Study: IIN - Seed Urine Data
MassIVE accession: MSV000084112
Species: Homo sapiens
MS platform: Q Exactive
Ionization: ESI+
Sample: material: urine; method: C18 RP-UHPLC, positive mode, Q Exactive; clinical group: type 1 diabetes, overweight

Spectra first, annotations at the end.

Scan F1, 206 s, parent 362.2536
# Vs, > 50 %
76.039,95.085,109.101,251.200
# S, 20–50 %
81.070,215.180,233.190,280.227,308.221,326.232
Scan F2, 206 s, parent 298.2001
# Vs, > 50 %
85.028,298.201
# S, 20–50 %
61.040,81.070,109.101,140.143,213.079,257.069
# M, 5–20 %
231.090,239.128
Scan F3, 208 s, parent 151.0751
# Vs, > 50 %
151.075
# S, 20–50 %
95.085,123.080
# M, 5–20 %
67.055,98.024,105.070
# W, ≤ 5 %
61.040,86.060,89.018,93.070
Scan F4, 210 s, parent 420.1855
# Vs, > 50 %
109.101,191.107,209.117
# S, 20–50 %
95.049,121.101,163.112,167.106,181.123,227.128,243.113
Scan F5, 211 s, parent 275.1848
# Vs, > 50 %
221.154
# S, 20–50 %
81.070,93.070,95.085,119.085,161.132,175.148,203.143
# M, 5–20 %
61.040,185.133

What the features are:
F1 (362.2536): C18H36NO6+; most likely C18H35NO6 as [M+H]+. No structure assigned. Class: Carboxylic acids and derivatives. (p = 0.99).
Candidates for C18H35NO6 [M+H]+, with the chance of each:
  0.16 O=C(O)CNC(=O)CCCCCCCC(O)C(O)CCCCCCO (in silico)
  0.84 not listed
Annotated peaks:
  m/z 326.232 C18H32NO4+
  m/z 280.227 C17H30NO2+
  m/z 251.200 C16H27O2+
  m/z 233.190 C16H25O+
  m/z 215.180 C16H23+
  m/z 109.101 C8H13+
  m/z 95.085 C7H11+
  m/z 81.070 C6H9+
  m/z 76.039 C2H6NO2+
F2 (298.2001): [M+H]+ of CAR 9:2, C16H27NO4 (rule-based lipid annotation). Double-bond position and branching are not determined.
Annotated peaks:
  m/z 298.201 C16H28NO4+ (precursor)
  m/z 239.128 C13H19O4+
  m/z 140.143 C9H18N+
  m/z 109.101 C8H13+
  m/z 85.028 C4H5O2+
  m/z 81.070 C6H9+
F3 (151.0751): The ion is C9H11O2+.
Annotated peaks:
  m/z 151.075 C9H11O2+ (precursor)
  m/z 123.080 C8H11O+
  m/z 105.070 C8H9+
  m/z 95.085 C7H11+
  m/z 93.070 C7H9+
  m/z 67.055 C5H7+
F4 (420.1855): C18H30NO10+; most likely C18H26O10 as [M+NH4]+. No structure assigned.
Annotated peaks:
  m/z 227.128 C12H19O4+
  m/z 209.117 C12H17O3+
  m/z 191.107 C12H15O2+
  m/z 181.123 C11H17O2+
  m/z 167.106 C10H15O2+
  m/z 163.112 C11H15O+
  m/z 121.101 C9H13+
  m/z 109.101 C8H13+
  m/z 95.049 C6H7O+
F5 (275.1848): C14H27O5+; most likely C14H26O5 as [M+H]+. No structure assigned.
Annotated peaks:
  m/z 221.154 C14H21O2+
  m/z 203.143 C14H19O+
  m/z 175.148 C13H19+
  m/z 161.132 C12H17+
  m/z 119.085 C9H11+
  m/z 95.085 C7H11+
  m/z 93.070 C7H9+
  m/z 81.070 C6H9+
